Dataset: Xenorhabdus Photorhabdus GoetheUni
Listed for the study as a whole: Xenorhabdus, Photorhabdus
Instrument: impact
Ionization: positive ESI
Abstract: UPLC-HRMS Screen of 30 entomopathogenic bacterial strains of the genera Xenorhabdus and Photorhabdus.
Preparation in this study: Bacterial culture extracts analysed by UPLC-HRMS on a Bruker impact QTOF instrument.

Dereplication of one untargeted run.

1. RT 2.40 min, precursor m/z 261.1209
strong (>30%): 107.047 [C7H7O+ hydroxybenzyl] 136.074 [C8H10NO+ tyrosine immonium]
medium (5-30%): 98.058 [C5H8NO+ (loss of C9H9NO2)] 108.051 113.070 [C5H9N2O+ (loss of C9H8O2)] 119.048 [C8H7O+ (loss of C6H10N2O2)] 137.077 154.073 155.080 [C7H11N2O2+ (*C1NC(=O)C2CCCN2C1=O)] 261.123 [C14H17N2O3+ precursor]
weak (<5%): 96.043 147.042 [C9H7O2+ (loss of C5H10N2O)] 153.065 [C7H9N2O2+ (*C1NC(=O)C2CCCN2C1=O)] 188.108 233.128 [C13H17N2O2+ (loss of CO)]
Result: cyclo(tyrosyl-prolyl), C14H16N2O3, [M+H]+, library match (level 2). SMILES O=C1NC(Cc2ccc(O)cc2)C(=O)N2CCCC12

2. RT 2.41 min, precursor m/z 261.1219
strong (>30%): 107.047 [C7H7O+ hydroxybenzyl] 136.074 [C8H10NO+ tyrosine immonium]
medium (5-30%): 98.058 [C5H8NO+ (loss of C9H9NO2)] 108.051 113.069 [C5H9N2O+ (loss of C9H8O2)] 119.047 [C8H7O+ (loss of C6H10N2O2)] 137.077 147.043 [C9H7O2+ (loss of C5H10N2O)] 154.073 155.080 [C7H11N2O2+ (*C1NC(=O)C2CCCN2C1=O)] 261.123 [C14H17N2O3+ precursor]
weak (<5%): 96.043 153.065 [C7H9N2O2+ (*C1NC(=O)C2CCCN2C1=O)] 188.108 233.128 [C13H17N2O2+ (loss of CO)]
Result: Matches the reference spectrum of cyclo(tyrosyl-prolyl). Formula C14H16N2O3, ion [M+H]+, structure O=C1NC(Cc2ccc(O)cc2)C(=O)N2CCCC12.

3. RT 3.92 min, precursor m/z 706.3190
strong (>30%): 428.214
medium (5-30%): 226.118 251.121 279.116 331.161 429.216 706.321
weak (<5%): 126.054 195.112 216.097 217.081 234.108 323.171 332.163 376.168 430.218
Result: C32H48N7O9S+; most likely C32H47N7O9S as [M+H]+. No structure assigned.
Candidates for C32H47N7O9S [M+H]+, with the chance of each: CSCCC(N)C(=O)NC(Cc1ccccc1)C(=O)N1CCCC1C(=O)N1CCCC1C(=O)NC(CCC(N)=O)C(=O)NC(CO)C(=O)O (in silico), p=0.21; something else, p=0.79

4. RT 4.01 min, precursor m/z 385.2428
strong (>30%): 127.085 [C6H11N2O+] 155.080 [C7H11N2O2+] 215.139
medium (5-30%): 110.070 [C5H8N3+] 129.101 [C6H13N2O+] 143.117 [C7H15N2O+] 171.113 [C8H15N2O2+] 216.142 272.160
weak (<5%): 101.069 116.069 118.084 120.079 156.081 169.134 [C9H17N2O+] 183.148 211.143 226.155 240.170 244.165 254.150 255.132 268.166 273.163 385.244 [C18H33N4O5+ precursor]
Result: C18H33N4O5+; most likely C18H32N4O5 as [M+H]+. No structure assigned.
Candidates for C18H32N4O5 [M+H]+, with the chance of each: CC(C)CC(N)C(=O)NCC(=O)N1CCCC1C(=O)NC(C(=O)O)C(C)C (in silico), p=0.09; CCC(C)C(N)C(=O)NCC(=O)N1CCCC1C(=O)NC(C(=O)O)C(C)C (in silico), p=0.07; something else, p=0.84

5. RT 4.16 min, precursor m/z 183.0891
strong (>30%): 115.053 [C9H7+ (loss of C3H4N2)] 183.091 [C12H11N2+ precursor]
medium (5-30%): 116.056 142.063 [C10H8N+ (loss of C2H3N)] 168.068
weak (<5%): 128.060 140.049 [C10H6N+ (loss of C2H5N)] 141.056 143.067 154.064 [C11H8N+ (loss of CH3N)] 155.069 156.079 167.060 169.071 181.077
Result: C12H10N2, seen as [M+H]+; assigned to Harman, Cc1nccc2c1[nH]c1ccccc12. Class: Harmala alkaloids.
Candidates for C12H10N2 [M+H]+, with the chance of each: Harman, Cc1nccc2c1[nH]c1ccccc12, p=0.92; something else, p=0.08

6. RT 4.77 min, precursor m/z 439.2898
strong (>30%): 183.149 [C10H19N2O+] 211.144 229.154 326.207
medium (5-30%): 98.058 [C5H8NO+] 126.053 [C6H8NO2+] 129.101 [C6H13N2O+] 212.146 230.157 241.155 327.210 439.291 [C22H39N4O5+ precursor]
weak (<5%): 110.070 116.069 117.100 120.079 144.101 [C7H14NO2+] 147.075 184.152 195.113 211.108 215.139 228.134 244.129 255.145 308.198 328.212
Result: C22H39N4O5+; most likely C22H38N4O5 as [M+H]+. No structure assigned.
Candidates for C22H38N4O5 [M+H]+, with the chance of each: CC(C)CC(N)C(=O)N1CCCC1C(=O)N1CCCC1C(=O)NC(CC(C)C)C(=O)O, p=0.09; CCC(C)C(N)C(=O)N1CCCC1C(=O)N1CCCC1C(=O)NC(CC(C)C)C(=O)O (in silico), p=0.07; CCC(C)C(NC(=O)C1CCCN1C(=O)C1CCCN1C(=O)C(N)CC(C)C)C(=O)O (in silico), p=0.04; CCC(C)C(N)C(=O)N1CCCC1C(=O)N1CCCC1C(=O)NC(C(=O)O)C(C)CC (in silico), p=0.04; something else, p=0.76

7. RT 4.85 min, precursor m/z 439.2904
strong (>30%): 183.149 [C10H19N2O+] 211.144 229.154 326.207
medium (5-30%): 98.058 [C5H8NO+] 116.069 [C5H10NO2+] 120.080 [C8H10N+] 126.054 [C6H8NO2+] 129.100 [C6H13N2O+] 195.113 [C10H15N2O2+] 230.158 327.210 439.290 [C22H39N4O5+ precursor]
weak (<5%): 104.052 110.070 [C5H8N3+] 136.074 147.075 155.153 184.153 185.164 212.147 215.139 226.118 244.129 [C10H18N3O4+ (loss of C12H21NO)] 244.166 308.196 328.214
Result: C22H39N4O5+; most likely C22H38N4O5 as [M+H]+. No structure assigned.
Candidates for C22H38N4O5 [M+H]+, with the chance of each: CC(C)CC(N)C(=O)N1CCCC1C(=O)N1CCCC1C(=O)NC(CC(C)C)C(=O)O, p=0.09; CCC(C)C(N)C(=O)N1CCCC1C(=O)N1CCCC1C(=O)NC(CC(C)C)C(=O)O (in silico), p=0.07; CCC(C)C(NC(=O)C1CCCN1C(=O)C1CCCN1C(=O)C(N)CC(C)C)C(=O)O (in silico), p=0.04; CCC(C)C(N)C(=O)N1CCCC1C(=O)N1CCCC1C(=O)NC(C(=O)O)C(C)CC (in silico), p=0.04; something else, p=0.76

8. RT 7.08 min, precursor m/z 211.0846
strong (>30%): 169.076 [C11H9N2+ (loss of C2H2O)] 193.076 [C13H9N2+ (loss of H2O)] 211.086 [C13H11N2O+ precursor]
medium (5-30%): 115.053 140.049 142.064 166.064 [C12H8N+ (loss of CH3NO)] 167.061 168.067 170.079 192.068 194.079
weak (<5%): 98.058 114.090 116.055 138.127 139.052 183.150 185.074
Result: [M+H]+ of C13H10N2O. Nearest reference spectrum 1-acetyl beta carboline, CC(=O)c1nccc2c1[nH]c1ccccc12; the fit is partial, so an isomer is as likely.

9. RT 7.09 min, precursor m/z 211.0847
strong (>30%): 169.076 [C11H9N2+ (loss of C2H2O)] 193.076 [C13H9N2+ (loss of H2O)] 211.086 [C13H11N2O+ precursor]
medium (5-30%): 98.058 115.053 [C9H7+ (loss of C4H4N2O)] 140.048 [C10H6N+ (loss of C3H5NO)] 166.065 [C12H8N+ (loss of CH3NO)] 167.060 [C11H7N2+ (loss of C2H4O)] 168.068 170.079 192.069 194.080
weak (<5%): 138.127 139.052 141.055 142.063 154.072 185.072 195.081
Result: C13H10N2O, seen as [M+H]+; assigned to 1-acetyl beta carboline, CC(=O)c1nccc2c1[nH]c1ccccc12. Class: Harmala alkaloids.
Candidates for C13H10N2O [M+H]+, with the chance of each: 1-acetyl beta carboline, CC(=O)c1nccc2c1[nH]c1ccccc12, p=0.94; something else, p=0.06

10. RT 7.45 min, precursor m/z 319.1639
strong (>30%): 160.112 [C11H14N+ (loss of C6H9NO4)] 204.102 [C12H14NO2+ (loss of C5H9NO2)] 216.102 [C13H14NO2+ (loss of C4H9NO2)]
medium (5-30%): 162.091 [C10H12NO+ (loss of C7H11NO3)] 188.107 [C12H14NO+ (loss of C5H9NO3)] 189.079 205.105 217.104 233.128 [C13H17N2O2+ (loss of C4H6O2)] 259.107 [C14H15N2O3+ (loss of C3H8O)] 277.118 [C14H17N2O4+ (loss of C3H6)]
weak (<5%): 161.083 161.116 173.084 174.090 176.107 [C11H14NO+ (loss of C6H9NO3)] 201.079 218.105 234.131 278.120
Result: C17H23N2O4+; most likely C17H22N2O4 as [M+H]+. No structure assigned.
Candidates for C17H22N2O4 [M+H]+, with the chance of each: CC(C)OC(=O)NCCc1cc(=O)oc2cc(N(C)C)ccc12 (in silico), p=0.11; something else, p=0.89

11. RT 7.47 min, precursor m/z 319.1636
strong (>30%): 204.102 [C12H14NO2+ (loss of C5H9NO2)] 216.102 [C13H14NO2+ (loss of C4H9NO2)]
medium (5-30%): 160.112 [C11H14N+ (loss of C6H9NO4)] 188.107 [C12H14NO+ (loss of C5H9NO3)] 189.079 205.104 217.105 233.128 [C13H17N2O2+ (loss of C4H6O2)] 277.118 [C14H17N2O4+ (loss of C3H6)]
weak (<5%): 158.096 161.116 162.091 [C10H12NO+ (loss of C7H11NO3)] 176.106 203.092 234.131 259.108 278.122
Result: C17H23N2O4+; most likely C17H22N2O4 as [M+H]+. No structure assigned. Class: Coumarins and derivatives.
Candidates for C17H22N2O4 [M+H]+, with the chance of each: CC(C)OC(=O)NCCc1cc(=O)oc2cc(N(C)C)ccc12 (in silico), p=0.11; something else, p=0.89

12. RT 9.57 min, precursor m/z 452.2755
strong (>30%): 311.258 [C19H35O3+ (loss of C2H8NO4P)]
medium (5-30%): 155.010 216.063 280.263 [C18H34NO+ (loss of C3H9O6P)] 312.261
weak (<5%): 95.084 97.100 98.982 [H4O4P+] 135.116 173.021 237.221 281.267 313.264 391.224 452.274 [C21H43NO7P+ precursor]
Result: Lipid: LPE 16:1 (C21H42NO7P, [M+H]+).
